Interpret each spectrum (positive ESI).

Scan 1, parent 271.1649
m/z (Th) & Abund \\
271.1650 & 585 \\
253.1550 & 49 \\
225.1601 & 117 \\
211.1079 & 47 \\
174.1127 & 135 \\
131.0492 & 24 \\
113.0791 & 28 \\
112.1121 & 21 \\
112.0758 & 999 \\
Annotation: C13H23N2O4+; most likely C13H22N2O4 as [M+H]+. No structure assigned. Class: Carboxylic acids and derivatives. Estimated probability 0.98. RT = 86 s.
Fragment ions: 271.1650 = C13H23N2O4+ (precursor) | 253.1550 = C13H21N2O3+ | 225.1601 = C12H21N2O2+ | 211.1079 = C10H15N2O3+ | 174.1127 = C8H16NO3+ | 112.0758 = C6H10NO+

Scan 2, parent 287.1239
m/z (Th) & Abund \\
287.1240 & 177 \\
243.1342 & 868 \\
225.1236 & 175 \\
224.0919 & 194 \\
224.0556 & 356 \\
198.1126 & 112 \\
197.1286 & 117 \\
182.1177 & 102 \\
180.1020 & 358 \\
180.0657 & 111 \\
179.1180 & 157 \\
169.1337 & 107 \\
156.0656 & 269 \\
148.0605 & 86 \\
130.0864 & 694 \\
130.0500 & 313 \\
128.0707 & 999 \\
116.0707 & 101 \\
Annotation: Ion formula C12H19N2O6+; adduct and structure open. Class: Carboxylic acids and derivatives. Estimated probability 0.99. RT = 36 s.
Fragment ions: 287.1240 = C12H19N2O6+ (precursor) | 243.1342 = C11H19N2O4+ | 225.1236 = C11H17N2O3+ | 224.0919 = C11H14NO4+ | 224.0556 = C10H10NO5+ | 198.1126 = C10H16NO3+ | 197.1286 = C10H17N2O2+ | 182.1177 = C10H16NO2+ | 180.1020 = C10H14NO2+ | 180.0657 = C9H10NO3+ | 179.1180 = C10H15N2O+ | 169.1337 = C9H17N2O+ | 156.0656 = C7H10NO3+ | 148.0605 = C5H10NO4+ | 130.0864 = C6H12NO2+ | 130.0500 = C5H8NO3+ | 128.0707 = C6H10NO2+ | 116.0707 = C5H10NO2+

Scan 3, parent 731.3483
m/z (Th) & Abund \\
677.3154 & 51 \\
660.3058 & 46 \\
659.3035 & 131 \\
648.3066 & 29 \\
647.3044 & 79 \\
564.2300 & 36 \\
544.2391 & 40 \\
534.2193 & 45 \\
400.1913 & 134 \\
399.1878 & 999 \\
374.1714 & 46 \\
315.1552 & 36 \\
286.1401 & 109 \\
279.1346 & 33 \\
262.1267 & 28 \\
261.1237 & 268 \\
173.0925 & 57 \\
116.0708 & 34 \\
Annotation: Unassigned. RT = 93 s

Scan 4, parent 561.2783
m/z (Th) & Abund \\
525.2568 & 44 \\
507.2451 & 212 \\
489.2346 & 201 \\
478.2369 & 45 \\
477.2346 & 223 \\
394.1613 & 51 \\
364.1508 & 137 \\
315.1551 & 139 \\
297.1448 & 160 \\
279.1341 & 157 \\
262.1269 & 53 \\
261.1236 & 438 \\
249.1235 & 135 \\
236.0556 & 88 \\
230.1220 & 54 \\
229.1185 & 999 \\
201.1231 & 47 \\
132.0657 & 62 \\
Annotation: No annotation. RT = 64 s

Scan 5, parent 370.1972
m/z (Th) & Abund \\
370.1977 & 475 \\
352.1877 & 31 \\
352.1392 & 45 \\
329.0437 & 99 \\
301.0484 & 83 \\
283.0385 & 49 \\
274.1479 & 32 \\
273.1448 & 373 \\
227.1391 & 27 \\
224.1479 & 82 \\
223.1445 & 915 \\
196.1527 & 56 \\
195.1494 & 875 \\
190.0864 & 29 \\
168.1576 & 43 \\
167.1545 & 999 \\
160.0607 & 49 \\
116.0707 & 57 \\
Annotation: C17H28N3O6+; most likely C17H27N3O6 as [M+H]+. No structure assigned. Estimated probability 0.88. RT = 83 s.
Fragment ions: 370.1977 = C17H28N3O6+ (precursor) | 273.1448 = C12H21N2O5+ | 223.1445 = C12H19N2O2+ | 195.1494 = C11H19N2O+ | 167.1545 = C10H19N2+ | 160.0607 = C6H10NO4+ | 116.0707 = C5H10NO2+

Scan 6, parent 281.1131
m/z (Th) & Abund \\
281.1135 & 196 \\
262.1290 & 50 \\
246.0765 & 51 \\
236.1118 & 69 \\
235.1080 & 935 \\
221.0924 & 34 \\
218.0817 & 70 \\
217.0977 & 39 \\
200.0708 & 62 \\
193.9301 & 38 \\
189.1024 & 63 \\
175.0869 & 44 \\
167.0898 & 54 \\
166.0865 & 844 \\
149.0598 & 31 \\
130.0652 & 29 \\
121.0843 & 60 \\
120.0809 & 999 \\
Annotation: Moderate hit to Asp-Phe, NC(CC(=O)O)C(O)=NC(Cc1ccccc1)C(=O)O; C13H16N2O5 as [M+H]+. The formula is firmer than the structure. Compound class: Organic acids and derivatives > Carboxylic acids and derivatives. RT = 67 s.
Fragment ions: 281.1135 = C13H17N2O5+ (precursor) | 246.0765 = C13H12NO4+ | 235.1080 = C12H15N2O3+ | 221.0924 = C11H13N2O3+ | 218.0817 = C12H12NO3+ | 217.0977 = C12H13N2O2+ | 200.0708 = C12H10NO2+ | 189.1024 = C11H13N2O+ | 175.0869 = C10H11N2O+ | 166.0865 = C9H12NO2+ | 149.0598 = C9H9O2+ | 130.0652 = C9H8N+ | 120.0809 = C8H10N+

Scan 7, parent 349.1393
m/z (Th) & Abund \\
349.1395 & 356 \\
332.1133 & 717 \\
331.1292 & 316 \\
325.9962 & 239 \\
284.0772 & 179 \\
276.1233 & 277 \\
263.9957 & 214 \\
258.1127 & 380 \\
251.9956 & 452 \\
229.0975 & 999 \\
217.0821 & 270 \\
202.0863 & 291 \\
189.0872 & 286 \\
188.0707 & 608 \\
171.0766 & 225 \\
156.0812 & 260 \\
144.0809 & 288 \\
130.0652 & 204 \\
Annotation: Ion formula C17H21N2O6+; adduct and structure open. Estimated probability 1.00. RT = 66 s.
Fragment ions: 349.1395 = C17H21N2O6+ (precursor) | 332.1133 = C17H18NO6+ | 331.1292 = C17H19N2O5+ | 276.1233 = C15H18NO4+ | 258.1127 = C15H16NO3+ | 229.0975 = C13H13N2O2+ | 217.0821 = C8H13N2O5+ | 202.0863 = C12H12NO2+ | 189.0872 = C7H13N2O4+ | 188.0707 = C11H10NO2+ | 171.0766 = C7H11N2O3+ | 156.0812 = C11H10N+ | 144.0809 = C10H10N+ | 130.0652 = C9H8N+

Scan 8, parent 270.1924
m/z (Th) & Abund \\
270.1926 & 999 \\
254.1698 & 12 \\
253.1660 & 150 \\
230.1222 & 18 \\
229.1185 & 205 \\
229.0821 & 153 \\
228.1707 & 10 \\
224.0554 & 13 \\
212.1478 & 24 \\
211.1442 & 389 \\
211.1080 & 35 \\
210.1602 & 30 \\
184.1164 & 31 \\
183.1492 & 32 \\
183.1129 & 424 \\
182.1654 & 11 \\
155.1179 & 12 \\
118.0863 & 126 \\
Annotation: C12H24N5O2+; most likely C12H23N5O2 as [M+H]+. No structure assigned. Class: Carboxylic acids and derivatives. Estimated probability 0.95. RT = 57 s.
Fragment ions: 270.1926 = C12H24N5O2+ (precursor) | 253.1660 = C12H21N4O2+ | 211.1442 = C11H19N2O2+ | 210.1602 = C11H20N3O+ | 183.1492 = C10H19N2O+ | 183.1129 = C9H15N2O2+ | 118.0863 = C5H12NO2+
Structure candidates for C12H23N5O2 [M+H]+, most likely first: cyclo(L-Leu-Arg), CC(C)CC1NC(=O)C(CCCNC(=N)N)NC1=O, p=50% | CCC(C)C1NC(=O)C(CCCNC(=N)N)NC1=O (in silico), p=6% | none of these, p=44%

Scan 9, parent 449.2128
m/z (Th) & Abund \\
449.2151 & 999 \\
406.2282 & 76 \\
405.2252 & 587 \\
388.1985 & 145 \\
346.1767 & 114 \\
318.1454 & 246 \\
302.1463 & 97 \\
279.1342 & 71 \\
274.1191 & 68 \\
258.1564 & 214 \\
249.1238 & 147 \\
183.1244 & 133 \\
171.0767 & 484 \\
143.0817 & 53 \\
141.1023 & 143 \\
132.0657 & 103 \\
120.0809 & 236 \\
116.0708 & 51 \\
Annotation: C20H29N6O6+; most likely C20H28N6O6 as [M+H]+. No structure assigned. Estimated probability 0.93. RT = 100 s.
Fragment ions: 449.2151 = C20H29N6O6+ (precursor) | 405.2252 = C19H29N6O4+ | 388.1985 = C19H26N5O4+ | 346.1767 = C18H24N3O4+ | 318.1454 = C16H20N3O4+ | 302.1463 = C11H20N5O5+ | 279.1342 = C14H19N2O4+ | 274.1191 = C14H16N3O3+ | 258.1564 = C10H20N5O3+ | 249.1238 = C13H17N2O3+ | 183.1244 = C8H15N4O+ | 171.0767 = C7H11N2O3+ | 143.0817 = C6H11N2O2+ | 141.1023 = C7H13N2O+ | 132.0657 = C5H10NO3+ | 120.0809 = C8H10N+ | 116.0708 = C5H10NO2+

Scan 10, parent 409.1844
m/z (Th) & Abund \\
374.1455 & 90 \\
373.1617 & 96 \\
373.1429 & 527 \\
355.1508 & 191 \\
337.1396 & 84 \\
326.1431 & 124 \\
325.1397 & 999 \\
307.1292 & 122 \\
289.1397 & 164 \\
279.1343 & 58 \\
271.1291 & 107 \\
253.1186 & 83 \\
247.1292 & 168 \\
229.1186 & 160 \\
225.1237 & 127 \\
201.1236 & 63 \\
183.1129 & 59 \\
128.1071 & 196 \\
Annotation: Unknown. RT = 39 s

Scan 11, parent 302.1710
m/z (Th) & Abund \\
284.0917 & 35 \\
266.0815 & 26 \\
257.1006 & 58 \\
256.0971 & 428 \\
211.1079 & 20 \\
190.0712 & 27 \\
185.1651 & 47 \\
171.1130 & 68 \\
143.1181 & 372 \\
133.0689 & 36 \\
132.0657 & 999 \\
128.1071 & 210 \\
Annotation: C13H24N3O5+; most likely C13H23N3O5 as [M+H]+. No structure assigned. Class: Carboxylic acids and derivatives. Estimated probability 0.99. RT = 41 s.
Fragment ions: 185.1651 = C10H21N2O+ | 171.1130 = C8H15N2O2+ | 143.1181 = C7H15N2O+ | 132.0657 = C5H10NO3+ | 128.1071 = C7H14NO+
Structure candidates for C13H23N3O5 [M+H]+, most likely first: CC(C)CC(NC(=O)CN)C(=O)N1CC(O)CC1C(=O)O, p=10% | CCC(C)C(NC(=O)CN)C(=O)N1CC(O)CC1C(=O)O (in silico), p=5% | none of these, p=85%

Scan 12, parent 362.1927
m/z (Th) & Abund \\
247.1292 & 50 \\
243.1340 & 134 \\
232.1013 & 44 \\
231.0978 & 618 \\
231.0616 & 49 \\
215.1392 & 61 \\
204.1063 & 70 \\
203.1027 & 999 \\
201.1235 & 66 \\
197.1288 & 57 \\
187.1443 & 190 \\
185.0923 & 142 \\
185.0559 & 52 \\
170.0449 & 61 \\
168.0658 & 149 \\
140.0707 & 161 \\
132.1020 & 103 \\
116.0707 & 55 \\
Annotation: C15H28N3O7+; most likely C15H27N3O7 as [M+H]+. No structure assigned. Estimated probability 0.99. RT = 62 s.
Fragment ions: 247.1292 = C10H19N2O5+ | 243.1340 = C11H19N2O4+ | 231.0978 = C9H15N2O5+ | 231.0616 = C8H11N2O6+ | 215.1392 = C10H19N2O3+ | 203.1027 = C8H15N2O4+ | 201.1235 = C9H17N2O3+ | 197.1288 = C10H17N2O2+ | 187.1443 = C9H19N2O2+ | 185.0923 = C8H13N2O3+ | 185.0559 = C7H9N2O4+ | 170.0449 = C7H8NO4+ | 168.0658 = C8H10NO3+ | 140.0707 = C7H10NO2+ | 132.1020 = C6H14NO2+ | 116.0707 = C5H10NO2+

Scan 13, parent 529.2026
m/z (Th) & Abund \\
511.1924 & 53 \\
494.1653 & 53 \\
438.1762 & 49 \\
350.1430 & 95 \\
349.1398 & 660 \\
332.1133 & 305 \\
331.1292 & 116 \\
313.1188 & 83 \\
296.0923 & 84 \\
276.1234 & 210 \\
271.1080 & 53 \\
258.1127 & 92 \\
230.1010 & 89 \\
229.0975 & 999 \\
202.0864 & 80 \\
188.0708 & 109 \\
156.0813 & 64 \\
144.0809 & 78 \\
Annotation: C23H33N2O12+; most likely C23H32N2O12 as [M+H]+. No structure assigned. Estimated probability 0.99. RT = 50 s.
Fragment ions: 511.1924 = C23H31N2O11+ | 494.1653 = C23H28NO11+ | 438.1762 = C21H28NO9+ | 349.1398 = C17H21N2O6+ | 332.1133 = C17H18NO6+ | 331.1292 = C17H19N2O5+ | 276.1234 = C15H18NO4+ | 271.1080 = C15H15N2O3+ | 258.1127 = C15H16NO3+ | 229.0975 = C13H13N2O2+ | 202.0864 = C12H12NO2+ | 188.0708 = C11H10NO2+ | 156.0813 = C11H10N+ | 144.0809 = C10H10N+

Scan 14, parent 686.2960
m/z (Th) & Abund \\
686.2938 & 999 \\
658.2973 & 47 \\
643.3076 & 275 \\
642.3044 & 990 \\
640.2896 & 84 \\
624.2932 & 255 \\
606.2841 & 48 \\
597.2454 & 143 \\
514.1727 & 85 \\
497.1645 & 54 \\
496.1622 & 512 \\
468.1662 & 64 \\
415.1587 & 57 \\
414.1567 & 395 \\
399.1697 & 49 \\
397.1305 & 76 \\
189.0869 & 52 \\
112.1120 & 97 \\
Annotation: Unknown. RT = 91 s

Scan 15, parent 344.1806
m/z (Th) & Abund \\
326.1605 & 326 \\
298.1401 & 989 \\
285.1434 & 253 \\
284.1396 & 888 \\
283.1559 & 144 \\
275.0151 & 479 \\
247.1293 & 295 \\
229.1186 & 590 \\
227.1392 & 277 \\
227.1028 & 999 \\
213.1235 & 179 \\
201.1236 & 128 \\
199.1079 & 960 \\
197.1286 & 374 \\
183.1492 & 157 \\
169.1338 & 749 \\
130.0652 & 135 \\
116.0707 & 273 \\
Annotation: C15H26N3O6+; most likely C15H25N3O6 as [M+H]+. No structure assigned. Estimated probability 0.94. RT = 61 s.
Fragment ions: 298.1401 = C13H20N3O5+ | 247.1293 = C10H19N2O5+ | 229.1186 = C10H17N2O4+ | 227.1392 = C11H19N2O3+ | 227.1028 = C10H15N2O4+ | 213.1235 = C10H17N2O3+ | 201.1236 = C9H17N2O3+ | 199.1079 = C9H15N2O3+ | 197.1286 = C10H17N2O2+ | 183.1492 = C10H19N2O+ | 169.1338 = C9H17N2O+ | 130.0652 = C9H8N+ | 116.0707 = C5H10NO2+

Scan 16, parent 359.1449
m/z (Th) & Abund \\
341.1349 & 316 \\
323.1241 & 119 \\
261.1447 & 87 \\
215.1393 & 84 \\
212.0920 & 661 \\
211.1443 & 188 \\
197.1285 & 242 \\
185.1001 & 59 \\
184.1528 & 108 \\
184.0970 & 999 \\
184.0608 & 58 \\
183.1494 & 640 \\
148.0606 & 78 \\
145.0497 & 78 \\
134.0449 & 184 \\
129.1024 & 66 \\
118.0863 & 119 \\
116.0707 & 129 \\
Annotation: C15H23N2O8+; most likely C15H22N2O8 as [M+H]+. No structure assigned. Class: Carboxylic acids and derivatives. Estimated probability 0.97. RT = 86 s.
Fragment ions: 341.1349 = C15H21N2O7+ | 323.1241 = C15H19N2O6+ | 261.1447 = C11H21N2O5+ | 215.1393 = C10H19N2O3+ | 212.0920 = C10H14NO4+ | 211.1443 = C11H19N2O2+ | 197.1285 = C10H17N2O2+ | 184.0970 = C9H14NO3+ | 184.0608 = C8H10NO4+ | 183.1494 = C10H19N2O+ | 148.0606 = C5H10NO4+ | 145.0497 = C6H9O4+ | 134.0449 = C4H8NO4+ | 129.1024 = C6H13N2O+ | 118.0863 = C5H12NO2+ | 116.0707 = C5H10NO2+

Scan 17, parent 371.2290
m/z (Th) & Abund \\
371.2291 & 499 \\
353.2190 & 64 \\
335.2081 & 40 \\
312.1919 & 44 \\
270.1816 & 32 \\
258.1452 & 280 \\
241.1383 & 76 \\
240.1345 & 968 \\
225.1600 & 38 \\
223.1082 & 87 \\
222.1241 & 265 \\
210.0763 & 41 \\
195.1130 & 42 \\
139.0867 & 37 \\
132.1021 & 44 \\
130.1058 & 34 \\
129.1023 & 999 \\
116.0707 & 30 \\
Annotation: Ion formula C17H31N4O5+; adduct and structure open. Estimated probability 1.00. RT = 95 s.
Fragment ions: 371.2291 = C17H31N4O5+ (precursor) | 353.2190 = C17H29N4O4+ | 335.2081 = C17H27N4O3+ | 312.1919 = C15H26N3O4+ | 258.1452 = C11H20N3O4+ | 240.1345 = C11H18N3O3+ | 223.1082 = C11H15N2O3+ | 222.1241 = C11H16N3O2+ | 210.0763 = C10H12NO4+ | 195.1130 = C10H15N2O2+ | 132.1021 = C6H14NO2+ | 129.1023 = C6H13N2O+

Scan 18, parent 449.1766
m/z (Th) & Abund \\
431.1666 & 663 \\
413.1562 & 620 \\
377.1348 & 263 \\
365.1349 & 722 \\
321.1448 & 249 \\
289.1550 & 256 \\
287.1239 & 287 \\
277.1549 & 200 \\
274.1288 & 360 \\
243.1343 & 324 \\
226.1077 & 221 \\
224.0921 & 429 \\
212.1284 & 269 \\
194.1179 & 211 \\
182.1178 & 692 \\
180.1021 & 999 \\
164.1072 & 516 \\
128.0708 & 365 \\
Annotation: C18H29N2O11+; most likely C18H28N2O11 as [M+H]+. No structure assigned. Estimated probability 0.90. RT = 37 s.
Fragment ions: 431.1666 = C18H27N2O10+ | 413.1562 = C18H25N2O9+ | 377.1348 = C18H21N2O7+ | 365.1349 = C17H21N2O7+ | 321.1448 = C16H21N2O5+ | 289.1550 = C16H21N2O3+ | 287.1239 = C12H19N2O6+ | 277.1549 = C15H21N2O3+ | 274.1288 = C12H20NO6+ | 243.1343 = C11H19N2O4+ | 226.1077 = C11H16NO4+ | 224.0921 = C11H14NO4+ | 212.1284 = C11H18NO3+ | 194.1179 = C11H16NO2+ | 182.1178 = C10H16NO2+ | 180.1021 = C10H14NO2+ | 164.1072 = C10H14NO+ | 128.0708 = C6H10NO2+

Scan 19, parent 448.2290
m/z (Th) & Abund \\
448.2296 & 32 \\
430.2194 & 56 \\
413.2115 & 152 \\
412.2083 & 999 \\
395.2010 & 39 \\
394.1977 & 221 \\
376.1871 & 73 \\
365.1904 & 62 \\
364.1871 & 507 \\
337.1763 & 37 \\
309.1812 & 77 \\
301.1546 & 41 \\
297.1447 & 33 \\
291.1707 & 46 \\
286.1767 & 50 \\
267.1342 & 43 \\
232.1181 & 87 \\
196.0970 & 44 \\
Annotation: C19H34N3O9+; most likely C19H33N3O9 as [M+H]+. No structure assigned. Class: Carboxylic acids and derivatives. Estimated probability 0.96. RT = 75 s.
Fragment ions: 448.2296 = C19H34N3O9+ (precursor) | 430.2194 = C19H32N3O8+ | 412.2083 = C19H30N3O7+ | 394.1977 = C19H28N3O6+ | 376.1871 = C19H26N3O5+ | 364.1871 = C18H26N3O5+ | 309.1812 = C16H25N2O4+ | 301.1546 = C17H21N2O3+ | 291.1707 = C16H23N2O3+ | 286.1767 = C13H24N3O4+ | 267.1342 = C13H19N2O4+ | 232.1181 = C10H18NO5+ | 196.0970 = C10H14NO3+

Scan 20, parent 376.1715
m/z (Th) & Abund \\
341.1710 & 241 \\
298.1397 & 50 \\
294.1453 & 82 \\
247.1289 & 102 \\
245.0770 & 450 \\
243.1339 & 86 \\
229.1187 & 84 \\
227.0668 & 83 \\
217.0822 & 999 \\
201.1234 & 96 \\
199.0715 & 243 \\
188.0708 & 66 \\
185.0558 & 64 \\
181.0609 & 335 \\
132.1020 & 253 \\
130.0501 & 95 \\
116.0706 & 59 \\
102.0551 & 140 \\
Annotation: C15H26N3O8+; most likely C15H25N3O8 as [M+H]+. No structure assigned. Estimated probability 0.96. RT = 62 s.
Fragment ions: 298.1397 = C13H20N3O5+ | 294.1453 = C14H20N3O4+ | 247.1289 = C10H19N2O5+ | 245.0770 = C9H13N2O6+ | 243.1339 = C11H19N2O4+ | 229.1187 = C10H17N2O4+ | 227.0668 = C9H11N2O5+ | 217.0822 = C8H13N2O5+ | 201.1234 = C9H17N2O3+ | 199.0715 = C8H11N2O4+ | 188.0708 = C11H10NO2+ | 185.0558 = C7H9N2O4+ | 181.0609 = C8H9N2O3+ | 132.1020 = C6H14NO2+ | 130.0501 = C5H8NO3+ | 116.0706 = C5H10NO2+ | 102.0551 = C4H8NO2+

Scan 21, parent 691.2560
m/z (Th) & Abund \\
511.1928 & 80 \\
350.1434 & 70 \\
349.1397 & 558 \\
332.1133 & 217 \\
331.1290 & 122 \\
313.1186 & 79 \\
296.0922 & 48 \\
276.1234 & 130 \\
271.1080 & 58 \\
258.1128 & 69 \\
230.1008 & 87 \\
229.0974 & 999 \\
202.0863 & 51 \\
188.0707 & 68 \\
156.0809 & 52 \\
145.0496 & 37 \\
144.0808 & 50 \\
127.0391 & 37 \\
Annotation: C29H43N2O17+; most likely C29H42N2O17 as [M+H]+. No structure assigned. Estimated probability 0.93. RT = 52 s.
Fragment ions: 511.1928 = C23H31N2O11+ | 349.1397 = C17H21N2O6+ | 332.1133 = C17H18NO6+ | 331.1290 = C17H19N2O5+ | 313.1186 = C17H17N2O4+ | 296.0922 = C17H14NO4+ | 276.1234 = C15H18NO4+ | 271.1080 = C15H15N2O3+ | 258.1128 = C15H16NO3+ | 229.0974 = C13H13N2O2+ | 202.0863 = C12H12NO2+ | 188.0707 = C11H10NO2+ | 156.0809 = C11H10N+ | 144.0808 = C10H10N+

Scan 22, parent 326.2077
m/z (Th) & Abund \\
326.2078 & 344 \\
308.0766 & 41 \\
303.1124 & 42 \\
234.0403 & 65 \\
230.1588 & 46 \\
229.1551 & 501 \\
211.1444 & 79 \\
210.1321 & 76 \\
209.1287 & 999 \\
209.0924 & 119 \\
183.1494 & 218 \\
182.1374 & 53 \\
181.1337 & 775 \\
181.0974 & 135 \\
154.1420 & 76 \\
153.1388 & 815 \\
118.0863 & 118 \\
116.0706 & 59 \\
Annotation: C16H28N3O4+; most likely C16H27N3O4 as [M+H]+. No structure assigned. Estimated probability 1.00. RT = 97 s.
Fragment ions: 326.2078 = C16H28N3O4+ (precursor) | 229.1551 = C11H21N2O3+ | 211.1444 = C11H19N2O2+ | 209.1287 = C11H17N2O2+ | 209.0924 = C10H13N2O3+ | 183.1494 = C10H19N2O+ | 181.1337 = C10H17N2O+ | 181.0974 = C9H13N2O2+ | 153.1388 = C9H17N2+ | 118.0863 = C5H12NO2+ | 116.0706 = C5H10NO2+

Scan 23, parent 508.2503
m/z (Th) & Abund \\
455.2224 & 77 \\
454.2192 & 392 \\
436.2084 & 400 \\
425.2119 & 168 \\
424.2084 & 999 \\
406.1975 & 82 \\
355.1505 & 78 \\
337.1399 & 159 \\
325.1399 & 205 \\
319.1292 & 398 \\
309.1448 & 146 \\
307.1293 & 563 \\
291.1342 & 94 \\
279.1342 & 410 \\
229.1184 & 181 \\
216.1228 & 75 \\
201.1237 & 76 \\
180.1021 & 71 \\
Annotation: Unassigned. RT = 84 s

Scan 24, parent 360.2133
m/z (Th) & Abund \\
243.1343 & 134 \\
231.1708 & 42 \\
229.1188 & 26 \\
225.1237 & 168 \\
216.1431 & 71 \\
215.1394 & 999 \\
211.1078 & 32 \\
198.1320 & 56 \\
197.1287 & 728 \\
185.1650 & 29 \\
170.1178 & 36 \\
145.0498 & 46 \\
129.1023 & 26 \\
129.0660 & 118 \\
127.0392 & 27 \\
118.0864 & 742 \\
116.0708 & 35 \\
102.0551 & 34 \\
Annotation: C16H30N3O6+; most likely C16H29N3O6 as [M+H]+. No structure assigned. Estimated probability 1.00. RT = 101 s.
Fragment ions: 243.1343 = C11H19N2O4+ | 231.1708 = C11H23N2O3+ | 225.1237 = C11H17N2O3+ | 215.1394 = C10H19N2O3+ | 197.1287 = C10H17N2O2+ | 145.0498 = C6H9O4+ | 129.0660 = C5H9N2O2+ | 118.0864 = C5H12NO2+
Structure candidates for C16H29N3O6 [M+H]+, most likely first: Glu-Leu-Val, CC(C)CC(NC(=O)C(N)CCC(=O)O)C(=O)NC(C(=O)O)C(C)C, p=20% | Glu-Ile-Val, CCC(C)C(NC(=O)C(N)CCC(=O)O)C(=O)NC(C(=O)O)C(C)C, p=7% | none of these, p=73%

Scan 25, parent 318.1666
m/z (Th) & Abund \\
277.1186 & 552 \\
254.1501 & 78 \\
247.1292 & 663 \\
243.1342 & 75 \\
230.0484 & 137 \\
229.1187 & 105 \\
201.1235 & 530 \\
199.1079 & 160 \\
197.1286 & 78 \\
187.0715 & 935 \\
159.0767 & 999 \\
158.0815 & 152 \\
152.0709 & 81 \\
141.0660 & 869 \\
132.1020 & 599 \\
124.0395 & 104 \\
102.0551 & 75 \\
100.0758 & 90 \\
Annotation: C13H24N3O6+; most likely C13H23N3O6 as [M+H]+. No structure assigned. Estimated probability 0.95. RT = 52 s.
Fragment ions: 254.1501 = C12H20N3O3+ | 247.1292 = C10H19N2O5+ | 243.1342 = C11H19N2O4+ | 229.1187 = C10H17N2O4+ | 201.1235 = C9H17N2O3+ | 199.1079 = C9H15N2O3+ | 197.1286 = C10H17N2O2+ | 187.0715 = C7H11N2O4+ | 159.0767 = C6H11N2O3+ | 158.0815 = C7H12NO3+ | 152.0709 = C8H10NO2+ | 141.0660 = C6H9N2O2+ | 132.1020 = C6H14NO2+ | 124.0395 = C6H6NO2+ | 102.0551 = C4H8NO2+ | 100.0758 = C5H10NO+

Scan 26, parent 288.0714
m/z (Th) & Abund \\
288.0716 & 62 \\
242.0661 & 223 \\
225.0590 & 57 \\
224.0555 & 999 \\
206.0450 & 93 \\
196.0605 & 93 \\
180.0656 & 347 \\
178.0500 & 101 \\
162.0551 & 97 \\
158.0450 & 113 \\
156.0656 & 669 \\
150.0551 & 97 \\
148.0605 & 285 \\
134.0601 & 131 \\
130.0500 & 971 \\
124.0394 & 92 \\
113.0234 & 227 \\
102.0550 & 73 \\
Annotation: Ion formula C11H14NO8+; adduct and structure open. Class: Carboxylic acids and derivatives. Estimated probability 1.00. RT = 89 s.
Fragment ions: 288.0716 = C11H14NO8+ (precursor) | 242.0661 = C10H12NO6+ | 224.0555 = C10H10NO5+ | 206.0450 = C10H8NO4+ | 196.0605 = C9H10NO4+ | 180.0656 = C9H10NO3+ | 178.0500 = C9H8NO3+ | 162.0551 = C9H8NO2+ | 158.0450 = C6H8NO4+ | 156.0656 = C7H10NO3+ | 150.0551 = C8H8NO2+ | 148.0605 = C5H10NO4+ | 134.0601 = C8H8NO+ | 130.0500 = C5H8NO3+ | 124.0394 = C6H6NO2+ | 113.0234 = C5H5O3+ | 102.0550 = C4H8NO2+

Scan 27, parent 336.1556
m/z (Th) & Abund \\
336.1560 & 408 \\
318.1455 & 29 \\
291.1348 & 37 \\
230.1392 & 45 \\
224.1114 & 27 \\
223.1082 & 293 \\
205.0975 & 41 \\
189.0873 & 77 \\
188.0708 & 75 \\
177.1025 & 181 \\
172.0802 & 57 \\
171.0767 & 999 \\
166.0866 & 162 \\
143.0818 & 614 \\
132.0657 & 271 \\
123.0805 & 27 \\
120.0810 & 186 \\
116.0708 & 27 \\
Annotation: C16H22N3O5+; most likely C16H21N3O5 as [M+H]+. No structure assigned. Class: Carboxylic acids and derivatives. Estimated probability 0.98. RT = 84 s.
Fragment ions: 336.1560 = C16H22N3O5+ (precursor) | 223.1082 = C11H15N2O3+ | 205.0975 = C11H13N2O2+ | 189.0873 = C7H13N2O4+ | 188.0708 = C11H10NO2+ | 177.1025 = C10H13N2O+ | 171.0767 = C7H11N2O3+ | 166.0866 = C9H12NO2+ | 143.0818 = C6H11N2O2+ | 132.0657 = C5H10NO3+ | 120.0810 = C8H10N+
Structure candidates for C16H21N3O5 [M+H]+, most likely first: O=C(CNC(=O)C1CC(O)CN1)NC(Cc1ccccc1)C(=O)O (in silico), p=19% | none of these, p=81%

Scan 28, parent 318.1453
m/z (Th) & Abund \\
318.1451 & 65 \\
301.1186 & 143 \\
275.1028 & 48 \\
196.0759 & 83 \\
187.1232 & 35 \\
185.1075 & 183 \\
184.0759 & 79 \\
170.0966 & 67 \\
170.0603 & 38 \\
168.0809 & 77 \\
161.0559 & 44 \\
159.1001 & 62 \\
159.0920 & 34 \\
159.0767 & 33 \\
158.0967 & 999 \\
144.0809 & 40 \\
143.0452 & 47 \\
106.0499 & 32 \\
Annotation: C16H20N3O4+; most likely C16H19N3O4 as [M+H]+. No structure assigned. Class: Harmala alkaloids. Estimated probability 1.00. RT = 74 s.
Fragment ions: 318.1451 = C16H20N3O4+ (precursor) | 301.1186 = C16H17N2O4+ | 275.1028 = C14H15N2O4+ | 196.0759 = C13H10NO+ | 185.1075 = C12H13N2+ | 184.0759 = C12H10NO+ | 170.0966 = C12H12N+ | 168.0809 = C12H10N+ | 161.0559 = C5H9N2O4+ | 158.0967 = C11H12N+ | 143.0452 = C5H7N2O3+
Structure candidates for C16H19N3O4 [M+H]+, most likely first: CC1NC(C(=O)NC(CO)C(=O)O)Cc2c1[nH]c1ccccc21 (in silico), p=14% | none of these, p=86%

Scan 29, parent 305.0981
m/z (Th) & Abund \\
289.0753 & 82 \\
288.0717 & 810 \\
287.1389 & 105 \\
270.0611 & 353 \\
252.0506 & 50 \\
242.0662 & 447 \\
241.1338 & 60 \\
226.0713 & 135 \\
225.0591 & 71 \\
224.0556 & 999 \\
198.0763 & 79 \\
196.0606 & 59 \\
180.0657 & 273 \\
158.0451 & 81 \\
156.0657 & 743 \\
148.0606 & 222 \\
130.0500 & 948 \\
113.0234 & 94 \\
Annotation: C11H17N2O8+; most likely C11H13NO8 as [M+NH4]+. No structure assigned. Class: Carboxylic acids and derivatives. Estimated probability 0.94. RT = 95 s.
Fragment ions: 288.0717 = C11H14NO8+ | 270.0611 = C11H12NO7+ | 252.0506 = C11H10NO6+ | 242.0662 = C10H12NO6+ | 226.0713 = C10H12NO5+ | 224.0556 = C10H10NO5+ | 198.0763 = C9H12NO4+ | 196.0606 = C9H10NO4+ | 180.0657 = C9H10NO3+ | 158.0451 = C6H8NO4+ | 156.0657 = C7H10NO3+ | 148.0606 = C5H10NO4+ | 130.0500 = C5H8NO3+ | 113.0234 = C5H5O3+

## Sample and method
Organism or sample type: Streptomyces sp. BK340
Mass spectrometer: Q Exactive
Medium: R2A
Method: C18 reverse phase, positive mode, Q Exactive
Extract: methanol-water (1:1)
Strain: Streptomyces sp. BK340
Material: culture supernatant
Study: Populus trees 153 microbial isolates
Tags: Populus tree, Plant-microbiome
